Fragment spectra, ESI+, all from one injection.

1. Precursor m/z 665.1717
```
1. (139.0389 11.8) <C7H7O3+>
2. (295.0594 26.9)
3. (313.0705 87.5) <C17H13O6+>
4. (337.0705 15.9) <C19H13O6+>
5. (379.0812 14.3) <C21H15O7+>
6. (397.0929 13.6) <C21H17O8+>
7. (439.1032 13.3) <C23H19O9+>
8. (457.1138 11.6) <C23H21O10+>
9. (501.1042 31.2) <C24H21O12+>
10. (519.1130 100.0) <C24H23O13+>
```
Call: Ion C30H33O17+, likely [M+H]+ of C30H32O17; structure open. Estimated probability 0.99. Eluted at 285 s.
Possible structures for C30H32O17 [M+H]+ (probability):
  CC1OC(OC2C(c3c(O)cc(O)c4c(=O)cc(-c5ccc(O)cc5)oc34)OC(COC(=O)CC(=O)O)C(O)C2O)C(O)C(O)C1O (in silico), p=0.19
  other, p=0.81

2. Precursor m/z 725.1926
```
1. (331.0798 8.5)
2. (343.0808 10.5) <C18H15O7+>
3. (355.0814 24.0) <C19H15O7+>
4. (373.0917 100.0) <C19H17O8+>
5. (397.0922 19.1) <C21H17O8+>
6. (499.1257 14.3)
7. (517.1341 12.4) <C25H25O12+>
8. (535.1450 10.5) <C25H27O13+>
9. (561.1239 22.5) <C26H25O14+>
10. (579.1348 58.7) <C26H27O15+>
```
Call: Ion C32H37O19+, likely [M+H]+ of C32H36O19; structure open. Estimated probability 0.92. Eluted at 285 s.

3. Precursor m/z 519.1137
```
1. (283.0601 28.1) <C16H11O5+>
2. (295.0598 34.8) <C17H11O5+>
3. (313.0705 100.0) <C17H13O6+>
4. (337.0700 21.4)
5. (367.0818 10.1) <C20H15O7+>
6. (379.0804 17.6)
7. (397.0913 22.8) <C21H17O8+>
8. (439.1026 16.7) <C23H19O9+ (loss of CH4O4)>
9. (501.1042 16.4) <C24H21O12+ (loss of H2O)>
10. (519.1133 42.9) <C24H23O13+ (precursor)>
```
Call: Ion formula C24H23O13+; adduct and structure open. Estimated probability 1.00. Eluted at 286 s.

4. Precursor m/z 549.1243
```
1. (313.0702 24.7) <C17H13O6+>
2. (325.0702 32.4) <C18H13O6+>
3. (343.0810 100.0) <C18H15O7+>
4. (367.0807 22.4) <C20H15O7+>
5. (409.0905 15.6)
6. (427.1022 8.7) <C22H19O9+>
7. (469.1119 19.1)
8. (487.1237 10.8) <C24H23O11+ (loss of CH2O3)>
9. (531.1116 14.6)
10. (549.1234 23.9) <C25H25O14+ (precursor)>
```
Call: Ion C25H25O14+, likely [M+H]+ of C25H24O14; structure open. Estimated probability 0.97. Eluted at 286 s.

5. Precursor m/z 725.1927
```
1. (343.0804 9.8)
2. (355.0814 24.8) <C19H15O7+>
3. (373.0915 100.0) <C19H17O8+>
4. (397.0924 17.7) <C21H17O8+>
5. (439.1021 12.2) <C23H19O9+>
6. (499.1241 13.1) <C25H23O11+>
7. (517.1342 10.2) <C25H25O12+>
8. (543.1125 10.0) <C26H23O13+>
9. (561.1242 18.4) <C26H25O14+>
10. (579.1355 51.1) <C26H27O15+>
```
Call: Ion C32H37O19+, likely [M+H]+ of C32H36O19; structure open. Estimated probability 0.91. Eluted at 286 s.

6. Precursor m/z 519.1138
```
1. (283.0605 26.8) <C16H11O5+>
2. (295.0599 33.2) <C17H11O5+>
3. (313.0703 100.0) <C17H13O6+>
4. (337.0715 20.6) <C19H13O6+>
5. (379.0805 21.0)
6. (397.0927 16.7) <C21H17O8+>
7. (439.1010 19.5)
8. (457.1125 10.2) <C23H21O10+ (loss of CH2O3)>
9. (501.1032 20.3) <C24H21O12+ (loss of H2O)>
10. (519.1140 47.4) <C24H23O13+ (precursor)>
```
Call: Ion C24H23O13+, likely [M+H]+ of C24H22O13; structure open. Estimated probability 0.99. Eluted at 287 s.

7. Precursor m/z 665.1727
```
1. (295.0595 32.4) <C17H11O5+>
2. (313.0706 100.0) <C17H13O6+>
3. (337.0716 21.0) <C19H13O6+>
4. (379.0809 15.2) <C21H15O7+>
5. (397.0944 11.9)
6. (439.1042 11.7) <C23H19O9+>
7. (457.1127 11.1) <C23H21O10+>
8. (475.1244 13.2) <C23H23O11+>
9. (501.1061 22.3)
10. (519.1136 90.4) <C24H23O13+>
```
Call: Ion C30H33O17+, likely [M+H]+ of C30H32O17; structure open. Estimated probability 0.98. Eluted at 287 s.
Possible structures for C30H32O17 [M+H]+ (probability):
  CC1OC(OC2C(c3c(O)cc(O)c4c(=O)cc(-c5ccc(O)cc5)oc34)OC(COC(=O)CC(=O)O)C(O)C2O)C(O)C(O)C1O (in silico), p=0.19
  other, p=0.81

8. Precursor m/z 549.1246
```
1. (114.1279 37.4)
2. (115.1313 17.4)
3. (313.0710 32.9) <C17H13O6+>
4. (325.0702 27.7) <C18H13O6+>
5. (343.0811 100.0) <C18H15O7+>
6. (367.0807 26.0) <C20H15O7+>
7. (427.1031 17.2) <C22H19O9+>
8. (469.1115 19.2)
9. (531.1102 17.8)
10. (549.1239 32.0) <C25H25O14+ (precursor)>
```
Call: Ion C25H25O14+, likely [M+H]+ of C25H24O14; structure open. Class: Flavonoids. Estimated probability 0.95. Eluted at 287 s.

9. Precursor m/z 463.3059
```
1. (151.0754 29.1) <C9H11O2+>
2. (283.1703 12.9)
3. (287.1279 19.3)
4. (299.1635 31.3)
5. (301.1795 17.1) <C19H25O3+>
6. (313.1425 12.2)
7. (341.1376 13.3)
8. (427.2840 40.6) <C27H39O4+ (loss of 2 H2O)>
9. (445.2932 25.9)
10. (463.3051 100.0) <C27H43O6+ (precursor)>
```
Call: Ion formula C27H43O6+; adduct and structure open. Estimated probability 0.97. Eluted at 287 s.
Possible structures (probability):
  Ecdysterone, CC(C)(O)CCC(O)C(C)(O)C1CCC2(O)C3=CC(=O)C4CC(O)C(O)CC4(C)C3CCC12C as [M+H-H2O]+, p=0.22
  CC(C)(O)CCC(O)C(C)(O)C1CCC2C3=CC(=O)C4CC(O)C(O)CC4(C)C3=CCC21C as [M+H]+, p=0.08
  Podecdysone B, CC(C)(O)CCC(O)C(C)(O)C1CC=C2C3=C(CCC21C)C1(C)CC(O)C(O)CC1C(=O)C3 as [M+H]+, p=0.06
  other, p=0.64

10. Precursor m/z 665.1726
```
1. (283.0615 14.5)
2. (295.0600 32.5) <C17H11O5+>
3. (313.0703 75.3) <C17H13O6+>
4. (337.0726 14.2)
5. (397.0943 11.1)
6. (483.0933 14.3) <C24H19O11+>
7. (501.1011 24.7)
8. (519.0386 10.8)
9. (519.1129 100.0) <C24H23O13+>
10. (665.1725 14.0) <C30H33O17+ (precursor)>
```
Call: Ion C30H33O17+, likely [M+H]+ of C30H32O17; structure open. Estimated probability 0.96. Eluted at 288 s.
Possible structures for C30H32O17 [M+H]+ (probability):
  CC1OC(OC2C(c3c(O)cc(O)c4c(=O)cc(-c5ccc(O)cc5)oc34)OC(COC(=O)CC(=O)O)C(O)C2O)C(O)C(O)C1O (in silico), p=0.19
  other, p=0.81

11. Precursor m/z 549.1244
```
1. (313.0703 32.0) <C17H13O6+>
2. (325.0708 30.1) <C18H13O6+>
3. (343.0810 100.0) <C18H15O7+>
4. (367.0813 22.5) <C20H15O7+>
5. (409.0916 16.5) <C22H17O8+>
6. (427.1024 16.3) <C22H19O9+>
7. (469.1136 18.9) <C24H21O10+ (loss of CH4O4)>
8. (487.1251 11.0) <C24H23O11+ (loss of CH2O3)>
9. (531.1118 16.9)
10. (549.1232 34.4) <C25H25O14+ (precursor)>
```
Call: Ion C25H25O14+, likely [M+H]+ of C25H24O14; structure open. Estimated probability 0.98. Eluted at 289 s.

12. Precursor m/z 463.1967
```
1. (87.0446 38.7) <C4H7O2+>
2. (115.0392 44.3) <C5H7O3+>
3. (137.0598 37.0) <C8H9O2+>
4. (151.0753 100.0) <C9H11O2+>
5. (189.0909 54.5) <C12H13O2+>
6. (287.1276 96.1) <C17H19O4+>
7. (313.1433 57.6) <C19H21O4+>
8. (331.1542 59.4) <C19H23O5+>
9. (341.1382 96.4) <C20H21O5+>
10. (463.1968 77.5) <C24H31O9+ (precursor)>
```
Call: Ion formula probably C24H31O9+. Estimated probability 0.81. Eluted at 289 s.

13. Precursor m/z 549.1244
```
1. (313.0703 30.8) <C17H13O6+>
2. (325.0706 31.7) <C18H13O6+>
3. (343.0809 100.0) <C18H15O7+>
4. (367.0820 17.9) <C20H15O7+>
5. (409.0918 17.8) <C22H17O8+>
6. (427.1021 16.7) <C22H19O9+>
7. (469.1140 19.5) <C24H21O10+ (loss of CH4O4)>
8. (513.1033 12.0) <C25H21O12+ (loss of 2 H2O)>
9. (531.1133 16.4) <C25H23O13+ (loss of H2O)>
10. (549.1231 39.8) <C25H25O14+ (precursor)>
```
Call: Ion C25H25O14+, likely [M+H]+ of C25H24O14; structure open. Estimated probability 0.98. Eluted at 290 s.

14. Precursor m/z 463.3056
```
1. (81.0704 11.6) <C6H9+>
2. (99.0808 27.3) <C6H11O+>
3. (109.1013 4.4) <C8H13+>
4. (283.1688 8.5)
5. (301.1795 100.0) <C19H25O3+>
6. (329.2105 10.2)
7. (353.2113 5.7)
8. (409.2734 24.0) <C27H37O3+ (loss of 3 H2O)>
9. (427.2841 11.9) <C27H39O4+ (loss of 2 H2O)>
10. (463.3069 3.6) <C27H43O6+ (precursor)>
```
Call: Ecdysterone, C27H44O7, [M+H-H2O]+, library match (level 2). SMILES C12(O)CCC(C(C)(O)C(O)CCC(C)(C)O)C1(C)CCC1C2=CC(=O)C2CC(O)C(O)CC21C Isomers are not excluded. Eluted at 291 s.

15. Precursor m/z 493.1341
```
1. (343.0803 32.3)
2. (373.0915 100.0) <C19H17O8+>
3. (397.0904 26.4)
4. (403.1034 16.9) <C20H19O9+ (loss of C3H6O3)>
5. (411.1104 9.5)
6. (427.1016 31.4)
7. (439.1060 22.2)
8. (457.1126 66.9) <C23H21O10+ (loss of 2 H2O)>
9. (475.1241 69.2) <C23H23O11+ (loss of H2O)>
10. (493.1345 88.3) <C23H25O12+ (precursor)>
```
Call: Ion formula C23H25O12+; adduct and structure open. Estimated probability 1.00. Eluted at 292 s.

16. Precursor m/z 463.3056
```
1. (81.0704 21.9) <C6H9+>
2. (99.0810 37.8) <C6H11O+>
3. (125.0962 91.7) <C8H13O+>
4. (143.1066 71.2) <C8H15O2+>
5. (283.1695 15.6)
6. (301.1795 100.0) <C19H25O3+>
7. (303.1953 72.8) <C19H27O3+>
8. (409.2743 28.0) <C27H37O3+ (loss of 3 H2O)>
9. (427.2846 24.2) <C27H39O4+ (loss of 2 H2O)>
10. (463.3093 24.1) <C27H43O6+ (precursor)>
```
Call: [M+H-H2O]+, C27H44O7, CC(C)(O)CCC(O)C(C)(O)C1CCC2(O)C3=CC(=O)C4CC(O)C(O)CC4(C)C3CCC12C, Ecdysterone [level 2] Isomers are not excluded. Eluted at 292 s.

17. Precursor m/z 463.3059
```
1. (81.0704 16.7) <C6H9+>
2. (99.0807 19.2) <C6H11O+>
3. (107.0857 12.7) <C8H11+>
4. (125.0962 100.0) <C8H13O+>
5. (143.1067 88.2) <C8H15O2+>
6. (285.1844 12.3) <C19H25O2+>
7. (301.1799 16.7) <C19H25O3+>
8. (303.1952 92.2) <C19H27O3+>
9. (427.2848 23.7) <C27H39O4+ (loss of 2 H2O)>
10. (463.3066 21.9) <C27H43O6+ (precursor)>
```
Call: Ion formula C27H43O6+; adduct and structure open. Class: Steroids and steroid derivatives. Estimated probability 1.00. Eluted at 294 s.

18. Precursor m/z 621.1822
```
1. (283.0592 7.5)
2. (295.0581 17.5)
3. (313.0706 49.9) <C17H13O6+>
4. (337.0700 15.4)
5. (379.0830 12.3)
6. (397.0919 6.7) <C21H17O8+>
7. (439.1018 19.8) <C23H19O9+>
8. (457.1129 27.4) <C23H21O10+>
9. (475.1237 100.0) <C23H23O11+>
10. (621.1857 11.5) <C29H33O15+ (precursor)>
```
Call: Ion C29H33O15+, likely [M+H]+ of C29H32O15; structure open. Estimated probability 1.00. Eluted at 294 s.
Possible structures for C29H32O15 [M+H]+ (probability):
  Vitexin 2''-O-rhamnoside 6''-acetate, CC(=O)OCC1OC(c2c(O)cc(O)c3c(=O)cc(-c4ccc(O)cc4)oc23)C(OC2OC(C)C(O)C(O)C2O)C(O)C1O, p=0.08
  CC(=O)OCC1OC(c2c(O)cc3oc(-c4ccc(O)cc4)cc(=O)c3c2O)C(OC2OC(C)C(O)C(O)C2O)C(O)C1O (in silico), p=0.07
  other, p=0.85

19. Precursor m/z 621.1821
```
1. (283.0601 7.2) <C16H11O5+>
2. (295.0598 21.7) <C17H11O5+>
3. (313.0705 44.8) <C17H13O6+>
4. (337.0701 14.7) <C19H13O6+>
5. (361.0694 6.9)
6. (379.0810 9.6) <C21H15O7+>
7. (439.1027 24.5) <C23H19O9+>
8. (457.1130 26.9) <C23H21O10+>
9. (475.1232 100.0) <C23H23O11+>
10. (621.1799 10.6) <C29H33O15+ (precursor)>
```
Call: Ion C29H33O15+, likely [M+H]+ of C29H32O15; structure open. Estimated probability 1.00. Eluted at 295 s.
Possible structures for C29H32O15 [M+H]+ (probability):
  Vitexin 2''-O-rhamnoside 6''-acetate, CC(=O)OCC1OC(c2c(O)cc(O)c3c(=O)cc(-c4ccc(O)cc4)oc23)C(OC2OC(C)C(O)C(O)C2O)C(O)C1O, p=0.08
  CC(=O)OCC1OC(c2c(O)cc3oc(-c4ccc(O)cc4)cc(=O)c3c2O)C(OC2OC(C)C(O)C(O)C2O)C(O)C1O (in silico), p=0.07
  other, p=0.85

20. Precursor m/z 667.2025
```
1. (139.0390 100.0) <C7H7O3+>
2. (151.0391 11.5) <C8H7O3+>
3. (163.0386 8.9) <C9H7O3+>
4. (181.0495 32.0) <C9H9O4+>
5. (193.0859 87.0) <C11H13O3+>
6. (205.0858 13.0) <C12H13O3+>
7. (307.0806 15.7)
8. (319.0813 26.1) <C16H15O7+>
9. (343.1165 9.6)
10. (361.1278 56.0) <C19H21O7+>
```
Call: Ion C34H35O14+, likely [M+H]+ of C34H34O14; structure open. Estimated probability 0.98. Eluted at 297 s.

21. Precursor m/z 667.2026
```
1. (139.0390 100.0) <C7H7O3+>
2. (151.0390 10.8) <C8H7O3+>
3. (163.0390 13.0) <C9H7O3+>
4. (181.0495 36.1) <C9H9O4+>
5. (193.0860 94.3) <C11H13O3+>
6. (205.0863 12.7) <C12H13O3+>
7. (307.0808 21.3) <C15H15O7+>
8. (319.0813 22.1) <C16H15O7+>
9. (343.1169 8.6)
10. (361.1279 57.0) <C19H21O7+>
```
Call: Ion C34H35O14+, likely [M+H]+ of C34H34O14; structure open. Estimated probability 0.98. Eluted at 298 s.

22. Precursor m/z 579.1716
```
1. (313.0706 15.0) <C17H13O6+>
2. (343.0809 24.1) <C18H15O7+>
3. (355.0809 28.4) <C19H15O7+>
4. (373.0916 86.3)
5. (397.0912 64.5) <C21H17O8+>
6. (415.1021 89.3) <C21H19O9+>
7. (433.1128 100.0) <C21H21O10+>
8. (439.1026 13.7)
9. (499.1231 11.7)
10. (561.1201 9.3)
```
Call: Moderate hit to Vitexin-2''-O-rhamnoside, CC1OC(OC2C(c3c(O)cc(O)c4c(=O)cc(-c5ccc(O)cc5)oc34)OC(CO)C(O)C2O)C(O)C(O)C1O; C27H30O14 as [M+H]+. The formula is firmer than the structure. Eluted at 299 s.

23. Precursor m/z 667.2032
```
1. (139.0389 100.0) <C7H7O3+>
2. (151.0391 16.6) <C8H7O3+>
3. (163.0393 9.9) <C9H7O3+>
4. (181.0493 41.7) <C9H9O4+>
5. (193.0860 91.1) <C11H13O3+>
6. (205.0859 16.3) <C12H13O3+>
7. (307.0813 17.8) <C15H15O7+>
8. (319.0814 21.1) <C16H15O7+>
9. (343.1193 9.4)
10. (361.1276 61.1) <C19H21O7+>
```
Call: Ion C34H35O14+, likely [M+H]+ of C34H34O14; structure open. Estimated probability 0.98. Eluted at 299 s.

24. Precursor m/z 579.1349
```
1. (343.0811 20.6) <C18H15O7+>
2. (355.0810 31.1) <C19H15O7+>
3. (373.0914 100.0) <C19H17O8+>
4. (397.0913 47.5) <C21H17O8+>
5. (415.1021 56.6) <C21H19O9+>
6. (433.1126 81.3) <C21H21O10+>
7. (439.1021 15.6) <C23H19O9+>
8. (499.1231 18.5) <C25H23O11+ (loss of CH4O4)>
9. (561.1212 21.5)
10. (579.1431 43.1)
```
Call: Ion C26H27O15+, likely [M+H]+ of C26H26O15; structure open. Estimated probability 0.98. Eluted at 300 s.

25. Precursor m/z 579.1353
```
1. (313.0704 14.0) <C17H13O6+>
2. (343.0815 24.6) <C18H15O7+>
3. (355.0810 27.8) <C19H15O7+>
4. (373.0916 90.6) <C19H17O8+>
5. (397.0914 64.2) <C21H17O8+>
6. (415.1020 83.1) <C21H19O9+>
7. (433.1126 100.0) <C21H21O10+>
8. (439.1020 14.7) <C23H19O9+>
9. (499.1227 16.7) <C25H23O11+ (loss of CH4O4)>
10. (579.1403 20.4) <C26H27O15+ (precursor)>
```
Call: Ion C26H27O15+, likely [M+H]+ of C26H26O15; structure open. Estimated probability 0.98. Eluted at 301 s.

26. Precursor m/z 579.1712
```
1. (283.0605 5.8) <C16H11O5+>
2. (313.0694 17.6)
3. (343.0818 9.9) <C18H15O7+>
4. (373.0920 14.1)
5. (379.0822 9.6)
6. (397.0916 45.6) <C21H17O8+>
7. (415.1023 80.7) <C21H19O9+>
8. (433.1127 100.0) <C21H21O10+>
9. (439.1016 6.0)
10. (457.1114 7.9)
```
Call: Formula C27H30O14, ion [M+H]+. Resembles Vitexin-2''-O-rhamnoside (Oc1ccc(-c2cc(=O)c3c(O)cc(O)c(C4OC(CO)C(O)C(O)C4OC4OC(C)C(O)C(O)C4O)c3o2)cc1) but not peak for peak; possibly an isomer. Eluted at 305 s.

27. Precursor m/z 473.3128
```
1. (86.0969 100.0) <C5H12N+>
2. (202.1226 18.0) <C13H16NO+>
3. (225.1597 29.8) <C12H21N2O2+>
4. (247.1441 8.7) <C14H19N2O2+>
5. (315.2066 10.0) <C19H27N2O2+>
6. (342.2174 7.3) <C20H28N3O2+>
7. (360.2279 12.2) <C20H30N3O3+>
8. (388.2228 57.8) <C21H30N3O4+ (loss of C5H11N)>
9. (455.3015 11.8) <C26H39N4O3+ (loss of H2O)>
10. (473.3123 10.1) <C26H41N4O4+ (precursor)>
```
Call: Ion C26H41N4O4+, likely [M+H]+ of C26H40N4O4; structure open. Estimated probability 0.97. Eluted at 307 s.

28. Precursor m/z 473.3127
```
1. (86.0969 100.0) <C5H12N+>
2. (202.1228 15.9) <C13H16NO+>
3. (225.1598 27.8) <C12H21N2O2+>
4. (247.1444 8.5) <C14H19N2O2+>
5. (315.2065 9.4) <C19H27N2O2+>
6. (360.2277 12.9) <C20H30N3O3+>
7. (388.2225 55.1) <C21H30N3O4+ (loss of C5H11N)>
8. (455.3008 10.5)
9. (456.2856 7.2) <C26H38N3O4+ (loss of NH3)>
10. (473.3112 11.1) <C26H41N4O4+ (precursor)>
```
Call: Ion C26H41N4O4+, likely [M+H]+ of C26H40N4O4; structure open. Estimated probability 0.97. Eluted at 308 s.

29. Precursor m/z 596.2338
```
1. (97.0288 24.3) <C5H5O2+>
2. (151.0753 26.0) <C9H11O2+>
3. (163.0753 19.8) <C10H11O2+>
4. (177.0913 15.6) <C11H13O2+>
5. (201.0393 25.8) <C8H9O6+>
6. (287.1278 34.1) <C17H19O4+>
7. (311.1281 15.8) <C19H19O4+>
8. (313.1430 35.2) <C19H21O4+>
9. (331.1538 100.0) <C19H23O5+>
10. (343.1539 41.1) <C20H23O5+>
```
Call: Ion C28H38NO13+, likely [M+NH4]+ of C28H34O13; structure open. Estimated probability 0.95. Eluted at 308 s.

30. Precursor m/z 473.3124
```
1. (86.0969 100.0) <C5H12N+>
2. (202.1222 17.6) <C13H16NO+>
3. (225.1597 33.3) <C12H21N2O2+>
4. (315.2066 12.2) <C19H27N2O2+>
5. (342.2177 6.1) <C20H28N3O2+>
6. (360.2290 13.3) <C20H30N3O3+>
7. (388.2226 63.3) <C21H30N3O4+ (loss of C5H11N)>
8. (455.3002 15.7)
9. (456.2857 6.8) <C26H38N3O4+ (loss of NH3)>
10. (473.3157 12.9) <C26H41N4O4+ (precursor)>
```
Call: Ion C26H41N4O4+, likely [M+H]+ of C26H40N4O4; structure open. Estimated probability 0.97. Eluted at 309 s.

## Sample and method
Organism or sample type: Podocarpus macrophyllus
Acquired on: Orbitrap Fusion
Setting: botanical garden, adult live plants
Material: leaf
Data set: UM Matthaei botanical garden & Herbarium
Tags: Plant peptides
Repository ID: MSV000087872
